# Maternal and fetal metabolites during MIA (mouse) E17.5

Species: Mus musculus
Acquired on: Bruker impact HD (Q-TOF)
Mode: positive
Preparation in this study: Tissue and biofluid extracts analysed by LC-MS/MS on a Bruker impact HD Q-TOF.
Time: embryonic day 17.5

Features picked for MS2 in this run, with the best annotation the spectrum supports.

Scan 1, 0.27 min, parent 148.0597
84.0444/0.33 = C4H6NO+ loss of CH2O2 + H2O
102.0538/0.23 = C4H8NO2+ loss of CH2O2
130.0488/0.58 = C5H8NO3+ loss of H2O
131.0545/0.03
148.0596/1.00 = precursor
Annotation: [M+H]+, C5H9NO4, NC(CCC(=O)O)C(=O)O, glutamic acid [level 2]

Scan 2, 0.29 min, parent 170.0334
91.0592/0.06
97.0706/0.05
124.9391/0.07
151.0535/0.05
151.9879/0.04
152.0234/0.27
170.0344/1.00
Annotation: Unknown.

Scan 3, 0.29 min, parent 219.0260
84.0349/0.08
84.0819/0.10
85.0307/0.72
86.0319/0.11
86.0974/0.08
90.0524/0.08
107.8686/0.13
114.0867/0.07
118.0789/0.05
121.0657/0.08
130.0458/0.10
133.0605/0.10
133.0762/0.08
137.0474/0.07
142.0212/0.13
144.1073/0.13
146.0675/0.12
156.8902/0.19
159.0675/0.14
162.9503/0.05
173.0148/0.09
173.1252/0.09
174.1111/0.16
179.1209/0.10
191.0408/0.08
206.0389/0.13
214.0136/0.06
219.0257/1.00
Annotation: No annotation.

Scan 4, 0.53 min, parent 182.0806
84.9589/0.07
97.9681/0.25
101.0032/0.16
102.9979/0.09
105.0320/0.04
113.9629/0.10
119.0540/0.07
123.0441/0.29 = C7H7O2+ loss of C2H5NO
131.9737/0.07
136.0757/0.79 = C8H10NO+ tyrosine immonium
137.0795/0.04
139.9610/0.04
140.0045/0.05
141.9576/0.26
147.0413/0.06
148.0494/0.04
159.9697/0.77
162.9742/0.11
163.0578/0.05
165.0546/0.90 = C9H9O3+ loss of NH3
166.0568/0.10
169.8085/0.06
177.9772/0.09
182.0810/1.00 = precursor
Annotation: C9H11NO3, seen as [M+H]+; assigned to Tyrosine, NC(Cc1ccc(O)cc1)C(=O)O. Likely class: Carboxylic acids and derivatives. Confidence 0.91.
Ranked candidates for C9H11NO3 [M+H]+: 0.91 Tyrosine, NC(Cc1ccc(O)cc1)C(=O)O; 0.09 other

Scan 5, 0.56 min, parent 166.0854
77.0374/0.05 = C6H5+ loss of C3H7NO2
84.9595/0.22
102.9700/0.05
112.9931/0.06
118.9401/0.06
119.0516/0.13
120.0801/1.00 = C8H10N+ loss of CH2O2
120.9865/0.06
121.0836/0.11
123.0433/0.09 = C7H7O2+ loss of C2H5N
125.9868/0.05
129.9770/0.06
131.0486/0.12 = C9H7O+ loss of H2O + NH3
135.0125/0.05
143.9942/0.14
147.0421/0.06
149.0550/0.11
151.0970/0.05
162.0045/0.10
163.0089/0.05
166.0844/0.43 = precursor
Annotation: Ion C9H12NO2+, likely [M+H]+ of C9H11NO2; structure open. Confidence 0.93.
Ranked candidates for C9H11NO2 [M+H]+: 0.12 Phenylalanine, NC(Cc1ccccc1)C(=O)O; 0.88 other

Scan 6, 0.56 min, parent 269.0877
136.0604/0.53 = C4H10NO4+
137.0450/1.00 = C5H5N4O+ (piece *n1cnc2c(=O)nc[nH]c21)
138.0473/0.08
Annotation: C10H12N4O5, seen as [M+H]+; assigned to Inosine, O=c1nc[nH]c2c1ncn2C1OC(CO)C(O)C1O. Confidence 0.90.
Ranked candidates for C10H12N4O5 [M+H]+: 0.90 Inosine, O=c1nc[nH]c2c1ncn2C1OC(CO)C(O)C1O; 0.10 other

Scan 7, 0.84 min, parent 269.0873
136.0618/0.49 = C7H8N2O+•
137.0455/1.00 = C5H5N4O+
Annotation: Ion C10H13N4O5+, likely [M+H]+ of C10H12N4O5; structure open. Confidence 0.96.
Ranked candidates for C10H12N4O5 [M+H]+: 0.40 Inosine, O=c1nc[nH]c2c1ncn2C1OC(CO)C(O)C1O; 0.14 Allopurinol riboside, OCC1OC(n2ncc3c(O)ncnc32)C(O)C1O; 0.46 other

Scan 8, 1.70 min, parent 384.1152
129.1005/0.07
136.0612/0.05 = C5H6N5+
159.1200/0.04
160.0612/0.04
162.0768/0.18 = C7H8N5+
188.0593/0.13
192.0539/0.09
206.0675/0.20
234.0573/0.10
252.0723/1.00 = C9H10N5O4+
253.0719/0.17 = C13H9N4O2+
284.8866/0.05
310.8348/0.04
326.9944/0.05
331.2136/0.06
360.1812/0.04
384.1148/0.67 = precursor
Annotation: [M+H]+ of C14H17N5O8. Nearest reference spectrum S-N6-succinyladenosine, O=C(O)CC(Nc1ncnc2c1ncn2C1OC(CO)C(O)C1O)C(=O)O; the fit is partial, so an isomer is as likely.

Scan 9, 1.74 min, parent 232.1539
85.0281/0.14 = C4H5O2+
144.1014/0.02 = C7H14NO2+ loss of C4H8O2
173.0792/0.08 = C8H13O4+ loss of C3H9N
232.1539/1.00 = precursor
Annotation: Ion formula C11H22NO4+; adduct and structure open. Confidence 1.00.

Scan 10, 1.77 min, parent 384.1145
136.0598/0.09 = C4H10NO4+
162.0772/0.10 = C7H8N5+
188.0567/0.09 = C8H6N5O+
192.0508/0.10 = C7H6N5O2+
206.0658/0.05
234.0618/0.07 = C9H8N5O3+
252.0721/1.00 = C9H10N5O4+ (piece *n1cnc2c(NC(CC(=O)O)C(=O)O)ncnc21)
253.0748/0.13
384.1144/0.84 = precursor
Annotation: C14H17N5O8, seen as [M+H]+. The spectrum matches S-N6-succinyladenosine, O=C(O)CC(Nc1ncnc2c1ncn2C1OC(CO)C(O)C1O)C(=O)O (MSI level 2). Stereochemistry is not determined.

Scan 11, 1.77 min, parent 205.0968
118.0653/0.05 = C8H8N+ loss of C3H5NO2
144.0824/0.05
146.0594/0.18 = C9H8NO+ loss of C2H5NO
159.0917/0.06 = C10H11N2+ loss of CH2O2
161.0891/0.04
188.0691/1.00 = C11H10NO2+ loss of NH3
189.0733/0.15
205.0953/0.23 = precursor
Annotation: Level 2: Tryptophan | C11H12N2O2 | [M+H]+ | NC(Cc1c[nH]c2ccccc12)C(=O)O Ambiguous: O=C(O)CNCc1c[nH]c2ccccc12 fits too.

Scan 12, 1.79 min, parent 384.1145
136.0582/0.06
162.0770/0.24 = C7H8N5+
188.0550/0.15
192.0494/0.09 = C6H10NO6+
206.0653/0.06
234.0618/0.07 = C9H8N5O3+
252.0710/1.00
253.0727/0.10
384.1122/0.91 = precursor
Annotation: C14H17N5O8, seen as [M+H]+. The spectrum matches S-N6-succinyladenosine, O=C(O)CC(Nc1ncnc2c1ncn2C1OC(CO)C(O)C1O)C(=O)O (MSI level 2).

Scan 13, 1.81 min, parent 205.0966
118.0639/0.06 = C8H8N+ loss of C3H5NO2
132.0806/0.05 = C9H10N+ loss of C2H3NO2
144.0806/0.06 = C10H10N+ loss of CH3NO2
146.0595/0.22 = C9H8NO+ loss of C2H5NO
159.0910/0.05 = C10H11N2+ loss of CH2O2
188.0702/1.00 = C11H10NO2+ loss of NH3
189.0737/0.11
205.0966/0.26 = precursor
Annotation: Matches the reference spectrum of Tryptophan. Formula C11H12N2O2, ion [M+H]+, structure NC(Cc1c[nH]c2ccccc12)C(=O)O. The spectrum does not separate it from O=C(O)CNCc1c[nH]c2ccccc12.

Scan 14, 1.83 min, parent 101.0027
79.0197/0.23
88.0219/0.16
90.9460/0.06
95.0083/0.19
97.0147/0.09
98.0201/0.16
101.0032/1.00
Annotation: Not annotated.

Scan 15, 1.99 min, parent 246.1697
77.9871/0.01
82.0781/0.01
85.0283/0.22 = C4H5O2+
86.0939/0.01
129.0820/0.01
149.0588/0.01
158.0661/0.01
185.0084/0.01
187.0042/0.01
187.0972/0.11
188.1007/0.01
202.0902/0.01
217.9382/0.01
241.0028/0.01
246.1693/1.00 = precursor
Annotation: Ion formula C12H24NO4+; adduct and structure open. Confidence 0.99.

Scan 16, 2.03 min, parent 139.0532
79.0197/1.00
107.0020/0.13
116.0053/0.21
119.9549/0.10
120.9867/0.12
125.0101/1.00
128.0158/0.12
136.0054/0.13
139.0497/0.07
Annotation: Unassigned.

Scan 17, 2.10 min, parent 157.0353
79.0205/1.00 = C2H7OS+ loss of C2H6OS
85.1018/0.06
125.0076/0.05 = C3H9OS2+ loss of CH4O
132.9471/0.05
142.9852/0.11
146.0043/0.05
154.0222/0.05
157.0352/0.11 = precursor
Annotation: Ion formula C4H13O2S2+; adduct and structure open. Confidence 0.98.

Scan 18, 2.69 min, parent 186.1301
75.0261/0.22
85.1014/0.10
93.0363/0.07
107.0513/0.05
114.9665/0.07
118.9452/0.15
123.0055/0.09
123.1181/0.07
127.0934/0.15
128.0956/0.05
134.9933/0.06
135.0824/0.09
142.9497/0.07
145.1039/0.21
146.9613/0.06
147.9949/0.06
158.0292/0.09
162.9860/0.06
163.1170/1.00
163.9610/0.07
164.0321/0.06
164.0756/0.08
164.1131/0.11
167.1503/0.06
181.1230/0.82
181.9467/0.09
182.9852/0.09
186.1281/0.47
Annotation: Not annotated.

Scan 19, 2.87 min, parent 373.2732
93.0675/0.07
95.0861/0.12 = C7H11+
121.1013/0.13 = C9H13+
133.1007/0.17 = C10H13+
159.1156/0.10 = C12H15+
161.1326/0.16 = C12H17+
163.1461/0.12
172.0079/0.07
173.1331/0.15
177.1294/0.10
191.1341/0.10
227.1775/0.08 = C17H23+
233.1668/0.08
239.1759/0.09
269.2643/0.07
275.1922/0.07
296.9520/0.08
297.2228/0.08
299.2194/0.07
305.1852/0.09
309.2562/0.08 = C23H33+ loss of CH2O2 + H2O
343.2637/0.08 = C23H35O2+ loss of CH2O
344.2762/0.07
354.8392/0.08
355.2606/1.00 = C24H35O2+ loss of H2O
356.2698/0.35 = C24H36O2+•
357.2592/0.11
373.2717/0.87 = precursor
Annotation: Ion formula C24H37O3+; adduct and structure open. Confidence 1.00.

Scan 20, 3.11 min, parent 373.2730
119.0851/0.09 = C9H11+
133.1022/0.05
145.1006/0.12 = C11H13+
159.1199/0.11
163.1108/0.07 = C11H15O+
171.1168/0.07 = C13H15+
185.1332/0.07
197.1308/0.05 = C15H17+
199.1477/0.15 = C15H19+
213.1628/0.08 = C16H21+
227.1790/0.06 = C17H23+
239.1757/0.11
240.1753/0.05
245.1507/0.06
247.1653/0.12
254.1994/0.05
255.2126/0.07
273.1845/0.06 = C18H25O2+
274.1901/0.05
285.1926/0.05
287.2003/0.05 = C19H27O2+ loss of C5H10O
319.2351/0.06
329.9012/0.05
337.2610/0.05
355.2635/1.00 = C24H35O2+ loss of H2O
356.1881/0.07
356.2594/0.15
373.2738/0.49 = precursor
Annotation: Ion formula C24H37O3+; adduct and structure open. Confidence 1.00.
